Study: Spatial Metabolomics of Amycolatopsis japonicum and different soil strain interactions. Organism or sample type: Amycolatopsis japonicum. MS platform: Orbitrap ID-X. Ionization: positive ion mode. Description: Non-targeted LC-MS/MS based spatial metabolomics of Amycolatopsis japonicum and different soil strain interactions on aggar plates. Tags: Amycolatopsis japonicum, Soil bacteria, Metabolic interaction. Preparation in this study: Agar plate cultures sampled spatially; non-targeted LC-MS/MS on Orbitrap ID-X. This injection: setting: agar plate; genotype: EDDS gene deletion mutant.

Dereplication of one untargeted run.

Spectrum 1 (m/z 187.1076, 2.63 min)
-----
55.0541 (0.079) [C4H7+]
55.9343 (0.150)
70.0649 (1.000) [C4H8N+]
72.9370 (0.048)
83.0852 (0.053) [C6H11+]
88.0213 (0.125)
90.9474 (0.063)
-----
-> Ion C8H15N2O3+, likely [M+H]+ of C8H14N2O3; structure open.
Structure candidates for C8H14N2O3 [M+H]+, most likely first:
  H-pro-ala-oh, CC(NC(=O)C1CCCN1)C(=O)O (26%)
  none of these (74%)

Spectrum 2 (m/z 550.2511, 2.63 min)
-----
84.0807 (0.041) [C5H10N+]
106.0496 (0.130) [C3H8NO3+]
120.0805 (0.264) [C8H10N+]
191.1178 (0.401) [C11H15N2O+]
203.1026 (1.000) [C8H15N2O4+]
209.0925 (0.095) [C10H13N2O3+]
219.1133 (0.121) [C12H15N2O2+]
-----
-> Ion C25H36N5O9+, likely [M+H]+ of C25H35N5O9; structure open. Likely class: Polypeptides.
Structure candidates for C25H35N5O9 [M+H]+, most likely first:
  CC(N)C(=O)NC(Cc1ccccc1)C(=O)NC(CCC(=O)O)C(=O)N1CCCC1C(=O)NC(CO)C(=O)O (in silico) (15%)
  CC(NC(=O)C(N)Cc1ccccc1)C(=O)NC(CCC(=O)O)C(=O)N1CCCC1C(=O)NC(CO)C(=O)O (in silico) (3%)
  none of these (82%)

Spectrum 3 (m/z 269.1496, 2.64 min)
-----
97.0762 (0.153) [C5H9N2+]
123.0919 (0.243) [C7H11N2+]
164.1074 (0.139) [C10H14NO+]
169.0975 (1.000) [C8H13N2O2+]
210.1129 (0.179) [C11H16NO3+ loss of C2H5NO]
269.1503 (0.671) [C13H21N2O4+ precursor]
-----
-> Ion formula C13H21N2O4+; adduct and structure open.

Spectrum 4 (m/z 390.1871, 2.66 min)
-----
69.0697 (0.058) [C5H9+]
84.0442 (0.649) [C4H6NO+]
86.0962 (1.000) [C5H12N+]
102.0547 (0.071) [C4H8NO2+]
130.0498 (0.292) [C5H8NO3+]
132.1018 (0.423) [C6H14NO2+]
148.0604 (0.124) [C5H10NO4+]
148.0968 (0.132) [C6H14NO3+]
170.1177 (0.166) [C9H16NO2+]
195.0767 (0.044) [C9H11N2O3+]
197.1284 (0.047) [C10H17N2O2+]
198.1125 (0.303) [C10H16NO3+]
223.0717 (0.058)
241.0821 (0.191) [C10H13N2O5+]
259.0927 (0.086) [C10H15N2O6+]
372.1768 (0.081) [C16H26N3O7+ loss of H2O]
-----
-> Ion C16H28N3O8+, likely [M+H]+ of C16H27N3O8; structure open. Likely class: Carboxylic acids and derivatives.

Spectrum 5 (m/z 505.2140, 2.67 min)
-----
70.0650 (0.256) [C4H8N+]
72.0805 (0.072) [C4H10N+]
84.0442 (0.367) [C4H6NO+]
86.0961 (0.268) [C5H12N+]
88.0391 (0.093) [C3H6NO2+]
102.0547 (0.225) [C4H8NO2+]
132.1017 (0.204) [C6H14NO2+]
134.0963 (0.247) [C9H12N+]
141.0661 (0.139) [C6H9N2O2+]
156.0659 (0.074) [C7H10NO3+]
181.0609 (0.352) [C8H9N2O3+]
197.1285 (0.476) [C10H17N2O2+]
199.0712 (0.181) [C8H11N2O4+]
215.1181 (0.381) [C13H15N2O+]
217.0822 (1.000) [C8H13N2O5+]
231.0980 (0.230) [C9H15N2O5+]
243.1343 (0.725) [C11H19N2O4+]
245.0772 (0.742) [C9H13N2O6+]
247.1080 (0.165) [C13H15N2O3+]
374.1210 (0.225)
401.1804 (0.135)
408.1768 (0.078) [C19H26N3O7+ loss of CH7NO4]
-----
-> Ion C20H33N4O11+, likely [M+H]+ of C20H32N4O11; structure open.
Structure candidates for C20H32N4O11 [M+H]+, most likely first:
  CC(C)CC(NC(=O)C(CCC(=O)O)NC(=O)C(CCC(=O)O)NC(=O)C(N)CC(=O)O)C(=O)O (in silico) (8%)
  CCC(C)C(NC(=O)C(CCC(=O)O)NC(=O)C(CCC(=O)O)NC(=O)C(N)CC(=O)O)C(=O)O (in silico) (4%)
  none of these (88%)

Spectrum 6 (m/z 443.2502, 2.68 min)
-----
70.0650 (0.669) [C4H8N+]
72.0807 (0.118) [C4H10N+]
84.0806 (0.046) [C5H10N+]
86.0963 (0.118) [C5H12N+]
162.1273 (0.048) [C11H16N+]
185.1651 (0.095) [C10H21N2O+]
215.1400 (0.044)
231.0978 (1.000) [C9H15N2O5+]
-----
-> Ion C20H35N4O7+, likely [M+H]+ of C20H34N4O7; structure open.
Structure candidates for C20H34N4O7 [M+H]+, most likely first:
  CCC(C)C(N)C(=O)NC(C(=O)N1CCCC1C(=O)NC(CC(=O)O)C(=O)O)C(C)C (in silico) (8%)
  CCC(C)C(NC(=O)C(N)C(C)C)C(=O)N1CCCC1C(=O)NC(CC(=O)O)C(=O)O (in silico) (3%)
  none of these (89%)

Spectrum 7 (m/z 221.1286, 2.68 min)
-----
58.0648 (0.057) [C3H8N+]
79.0538 (0.040) [C6H7+]
82.0646 (0.082) [C5H8N+]
91.0539 (0.059) [C7H7+]
95.0601 (0.246) [C5H7N2+]
103.0537 (0.040) [C8H7+]
134.0960 (0.206) [C9H12N+ loss of C3H5NO2]
136.0996 (0.052)
137.1072 (0.248) [C8H13N2+ loss of C4H4O2]
162.0914 (0.251) [C10H12NO+ loss of C2H5NO]
176.1071 (0.054) [C11H14NO+ loss of CH3NO]
179.1179 (0.771) [C10H15N2O+ loss of C2H2O]
193.1334 (0.042) [C11H17N2O+ loss of CO]
203.1179 (1.000) [C12H15N2O+ loss of H2O]
221.1287 (0.551) [C12H17N2O2+ precursor]
-----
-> Ion C12H17N2O2+, likely [M+H]+ of C12H16N2O2; structure open.

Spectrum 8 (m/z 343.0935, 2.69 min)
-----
70.0651 (0.074) [C4H8N+]
152.0319 (0.050) [C5H7NNaO3+]
172.0405 (0.091) [C5H11NNaO2S+]
194.0425 (0.194) [C7H9NNaO4+]
212.0531 (1.000) [C7H11NNaO5+]
343.0933 (0.247) [C12H20N2NaO6S+ precursor]
-----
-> Ion C12H20N2NaO6S+, likely [M+Na]+ of C12H20N2O6S; structure open. Likely class: Carboxylic acids and derivatives.
Structure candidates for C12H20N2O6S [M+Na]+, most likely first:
  CSCCC(NC(=O)CCC(NC(C)=O)C(=O)O)C(=O)O (in silico) (20%)
  CSCCC(NC(=O)C(CCC(=O)O)NC(C)=O)C(=O)O (in silico) (3%)
  none of these (77%)

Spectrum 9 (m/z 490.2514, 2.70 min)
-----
70.0649 (0.151) [C4H8N+]
83.0602 (0.182) [C4H7N2+]
84.0442 (0.703) [C4H6NO+]
86.0962 (0.659) [C5H12N+]
102.0548 (1.000) [C4H8NO2+]
132.1017 (0.308) [C6H14NO2+]
140.0706 (0.585) [C7H10NO2+]
167.0814 (0.222) [C8H11N2O2+]
184.1082 (0.672) [C8H14N3O2+]
185.0924 (0.543) [C8H13N2O3+]
194.0927 (0.243) [C9H12N3O2+]
195.0762 (0.305) [C9H11N2O3+]
197.1287 (0.357) [C10H17N2O2+]
203.1026 (0.175) [C8H15N2O4+]
212.1035 (0.612) [C9H14N3O3+]
213.0874 (0.347) [C9H13N2O4+]
215.1395 (0.177) [C10H19N2O3+]
230.1143 (0.369)
243.1345 (0.761) [C11H19N2O4+]
324.1194 (0.174) [C16H20O7+•]
341.1467 (0.276)
472.2413 (0.188) [C20H34N5O8+ loss of H2O]
-----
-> Ion C20H36N5O9+, likely [M+H]+ of C20H35N5O9; structure open.

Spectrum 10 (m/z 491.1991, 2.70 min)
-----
70.0284 (0.076) [C3H4NO+]
70.0650 (0.068) [C4H8N+]
74.0598 (0.069) [C3H8NO+]
84.0441 (0.527) [C4H6NO+]
86.0961 (0.374) [C5H12N+]
88.0390 (0.236) [C3H6NO2+]
102.0546 (0.646) [C4H8NO2+]
130.0497 (0.108) [C5H8NO3+]
132.1017 (0.254) [C6H14NO2+]
141.0659 (0.076) [C6H9N2O2+]
167.0451 (0.095) [C7H7N2O3+]
185.0557 (1.000) [C7H9N2O4+]
197.1284 (0.416) [C10H17N2O2+]
203.0662 (0.668) [C7H11N2O5+]
213.0512 (0.084) [C8H9N2O5+]
217.0824 (0.085) [C8H13N2O5+]
231.0615 (0.817) [C8H11N2O6+]
243.1343 (0.844) [C11H19N2O4+]
245.0770 (0.101) [C9H13N2O6+]
261.1443 (0.113) [C11H21N2O5+]
342.0919 (0.079) [C13H16N3O8+]
360.1040 (0.269) [C13H18N3O9+]
-----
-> Ion C19H31N4O11+, likely [M+H]+ of C19H30N4O11; structure open.
Structure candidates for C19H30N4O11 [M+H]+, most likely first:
  CC(C)CC(NC(=O)C(CCC(=O)O)NC(=O)C(CC(=O)O)NC(=O)C(N)CC(=O)O)C(=O)O (in silico) (7%)
  CCC(C)C(NC(=O)C(CCC(=O)O)NC(=O)C(CC(=O)O)NC(=O)C(N)CC(=O)O)C(=O)O (in silico) (5%)
  none of these (88%)

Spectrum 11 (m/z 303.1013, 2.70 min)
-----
61.0106 (0.294) [C2H5S+]
70.0648 (0.048) [C4H8N+]
83.0126 (0.047) [C4H3O2+]
84.0443 (0.574) [C4H6NO+]
86.0600 (0.077) [C4H8NO+]
94.0650 (0.054) [C6H8N+]
104.0527 (0.468) [C4H10NS+]
114.0549 (0.051) [C5H8NO2+]
122.0599 (0.408) [C7H8NO+]
130.0499 (1.000) [C5H8NO3+]
131.0162 (0.143) [C5H7O2S+]
133.0315 (0.057) [C5H9O2S+]
167.0816 (0.058) [C8H11N2O2+]
168.0656 (0.575) [C8H10NO3+]
170.0640 (0.069) [C8H12NOS+]
216.0690 (0.132) [C9H14NO3S+ loss of C3H5NO2]
261.0914 (0.057)
-----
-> Ion formula C12H19N2O5S+; adduct and structure open. Likely class: Carboxylic acids and derivatives.

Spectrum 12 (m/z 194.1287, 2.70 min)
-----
58.0650 (0.076) [C3H8N+]
135.0441 (0.127)
135.0918 (0.042) [C8H11N2+ loss of C2H5NO]
149.1074 (1.000) [C9H13N2+ loss of CH3NO]
177.1025 (0.186) [C10H13N2O+ loss of NH3]
-----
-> Ion formula C10H16N3O+; adduct and structure open.

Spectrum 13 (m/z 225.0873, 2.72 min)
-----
84.0440 (0.106) [C4H6NO+]
84.0804 (0.053) [C5H10N+]
85.0644 (0.056) [C5H9O+]
86.0597 (0.056) [C4H8NO+]
119.0600 (0.070) [C7H7N2+]
133.0758 (1.000) [C8H9N2+ loss of C2H4O4]
137.0708 (0.200) [C7H9N2O+ loss of C3H4O3]
147.0551 (0.115) [C8H7N2O+ loss of C2H6O3]
161.0708 (0.064) [C9H9N2O+ loss of CH2O2 + H2O]
165.0657 (0.060) [C8H9N2O2+ loss of C2H4O2]
179.0816 (0.306) [C9H11N2O2+ loss of CH2O2]
207.0764 (0.750) [C10H11N2O3+ loss of H2O]
-----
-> Ion C10H13N2O4+, likely [M+H]+ of C10H12N2O4; structure open.
Structure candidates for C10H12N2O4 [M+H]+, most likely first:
  3-[5-(2-carboxyethyl)pyrazin-2-yl]propanoic acid, O=C(O)CCc1cnc(CCC(=O)O)cn1 (28%)
  none of these (72%)

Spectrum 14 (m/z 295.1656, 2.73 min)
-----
69.0334 (0.041) [C4H5O+]
86.0964 (0.040) [C5H12N+]
119.0492 (0.053) [C8H7O+]
136.0757 (0.423) [C8H10NO+]
161.1073 (1.000) [C10H13N2+]
295.1656 (0.431) [C15H23N2O4+ precursor]
-----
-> Ion C15H23N2O4+, likely [M+H]+ of C15H22N2O4; structure open.
Structure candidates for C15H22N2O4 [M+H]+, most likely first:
  Cc1cc2nc(C)n(CC(O)C(O)C(O)CO)c2cc1C (in silico) (16%)
  none of these (84%)

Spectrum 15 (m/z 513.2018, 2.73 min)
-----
70.0648 (0.105) [C4H8N+]
86.0961 (0.072) [C5H12N+]
88.0389 (0.162) [C3H6NO2+]
104.0523 (0.124) [C4H10NS+]
120.0804 (1.000) [C8H10N+]
127.0862 (0.089) [C6H11N2O+]
133.0314 (0.163) [C5H9O2S+]
150.0581 (0.382) [C5H12NO2S+]
162.0579 (0.074) [C6H12NO2S+]
171.0763 (0.298) [C7H11N2O3+]
199.1801 (0.067) [C11H23N2O+]
200.0550 (0.114) [C8H10NO5+]
216.0692 (0.072) [C9H14NO3S+]
217.0820 (0.976) [C8H13N2O5+]
230.1136 (0.218) [C9H16N3O4+]
234.1243 (0.101) [C12H16N3O2+]
235.1080 (0.109) [C12H15N2O3+]
261.0910 (0.074)
262.0734 (0.132)
279.1010 (0.199)
287.1353 (0.203) [C11H19N4O5+]
364.1502 (0.262) [C17H22N3O6+]
-----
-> Ion C22H33N4O8S+, likely [M+H]+ of C22H32N4O8S; structure open. Likely class: Carboxylic acids and derivatives.
Structure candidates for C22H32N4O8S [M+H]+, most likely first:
  CSCCC(NC(=O)CCC(NCC(NC(=O)C(N)Cc1ccccc1)C(=O)O)C(=O)O)C(=O)O (in silico) (9%)
  CSCCC(NC(=O)CCC(NC(=O)C(CO)NC(=O)C(N)Cc1ccccc1)C(=O)O)C(=O)O (in silico) (3%)
  none of these (88%)

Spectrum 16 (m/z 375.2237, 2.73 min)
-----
70.0648 (0.044) [C4H8N+]
74.0597 (0.156) [C3H8NO+]
84.0442 (0.045) [C4H6NO+]
84.0806 (0.045) [C5H10N+]
86.0961 (0.210) [C5H12N+]
101.0706 (0.136) [C4H9N2O+]
115.0863 (0.071) [C5H11N2O+]
132.1017 (0.258) [C6H14NO2+]
145.0971 (1.000) [C6H13N2O2+]
157.1333 (0.091) [C8H17N2O+]
173.0922 (0.407) [C7H13N2O3+]
203.1391 (0.288) [C9H19N2O3+]
244.1296 (0.051) [C10H18N3O4+]
-----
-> Ion C16H31N4O6+, likely [M+H]+ of C16H30N4O6; structure open. Likely class: Polypeptides.
Structure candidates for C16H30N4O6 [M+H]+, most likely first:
  CC(C)CC(NC(=O)C(C)NC(=O)C(C)NC(=O)C(N)C(C)O)C(=O)O (in silico) (7%)
  CCC(C)C(NC(=O)C(C)NC(=O)C(C)NC(=O)C(N)C(C)O)C(=O)O (in silico) (4%)
  CC(C)CC(NC(=O)C(C)NC(=O)C(N)C(C)O)C(=O)NC(C)C(=O)O (3%)
  none of these (86%)

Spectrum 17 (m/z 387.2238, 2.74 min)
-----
70.0648 (1.000) [C4H8N+]
86.0960 (0.073) [C5H12N+]
131.0815 (0.117) [C5H11N2O2+]
171.0765 (0.072) [C7H11N2O3+]
183.1487 (0.051) [C10H19N2O+]
229.1548 (0.743) [C11H21N2O3+]
-----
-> Ion C17H31N4O6+, likely [M+H]+ of C17H30N4O6; structure open. Likely class: Polypeptides.
Structure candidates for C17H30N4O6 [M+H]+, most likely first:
  CCC(C)C(NC(=O)C1CCCN1C(=O)CNC(=O)C(N)C(C)O)C(=O)O (in silico) (8%)
  CC(C)CC(NC(=O)C1CCCN1C(=O)CNC(=O)C(N)C(C)O)C(=O)O (in silico) (5%)
  none of these (87%)

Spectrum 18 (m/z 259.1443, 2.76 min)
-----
55.9342 (0.047)
70.0649 (0.094) [C4H8N+]
72.0805 (0.175) [C4H10N+]
82.0646 (0.056) [C5H8N+]
84.0443 (0.053) [C4H6NO+]
84.0806 (0.046) [C5H10N+]
86.0962 (0.114) [C5H12N+]
91.0541 (0.070) [C7H7+]
100.0755 (0.502) [C5H10NO+]
120.0807 (0.083) [C8H10N+]
130.0651 (0.114) [C9H8N+]
131.0728 (1.000) [C9H9N+•]
134.0967 (0.045) [C9H12N+]
137.0708 (0.055) [C7H9N2O+]
143.9564 (0.114)
161.9674 (0.093)
215.1179 (0.044) [C13H15N2O+ loss of C2H4O]
259.1451 (0.134) [C15H19N2O2+ precursor]
-----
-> Ion formula C15H19N2O2+; adduct and structure open.

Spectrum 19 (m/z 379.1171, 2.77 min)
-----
70.0649 (0.073) [C4H8N+]
84.0443 (0.706) [C4H6NO+]
86.0599 (0.147) [C4H8NO+]
100.0391 (0.084) [C4H6NO2+]
101.0231 (0.099) [C4H5O3+]
102.0550 (0.097) [C4H8NO2+]
104.0527 (0.623) [C4H10NS+]
122.0599 (0.494) [C7H8NO+]
130.0498 (1.000) [C5H8NO3+]
131.0161 (0.140) [C5H7O2S+]
133.0317 (0.389) [C5H9O2S+]
134.0961 (0.052) [C9H12N+]
138.0549 (0.741) [C7H8NO2+]
142.0493 (0.041) [C6H8NO3+]
150.0582 (0.720) [C5H12NO2S+]
166.0499 (0.303) [C8H8NO3+]
168.0655 (0.782) [C8H10NO3+]
170.0633 (0.154) [C8H12NOS+]
184.0605 (0.143) [C8H10NO4+]
212.0555 (0.079) [C9H10NO5+]
216.0690 (0.649) [C9H14NO3S+]
-----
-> Ion C14H23N2O8S+, likely [M+H]+ of C14H22N2O8S; structure open. Likely class: Carboxylic acids and derivatives.
Structure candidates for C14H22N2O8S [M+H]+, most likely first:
  CSCCC(NC(=O)CCC(NC(=O)CCC(=O)O)C(=O)O)C(=O)O (in silico) (21%)
  none of these (79%)

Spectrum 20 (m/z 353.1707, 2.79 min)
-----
69.0332 (0.060) [C4H5O+]
70.0648 (0.044) [C4H8N+]
84.0806 (0.042) [C5H10N+]
86.0961 (0.067) [C5H12N+]
134.0961 (0.052) [C9H12N+]
159.0915 (0.142) [C10H11N2+]
177.0659 (0.102) [C9H9N2O2+]
201.1019 (1.000) [C12H13N2O+]
219.1127 (0.450) [C12H15N2O2+]
223.0715 (0.119) [C10H11N2O4+]
335.1598 (0.143) [C17H23N2O5+ loss of H2O]
353.1702 (0.950) [C17H25N2O6+ precursor]
-----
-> Ion C17H25N2O6+, likely [M+H]+ of C17H24N2O6; structure open.
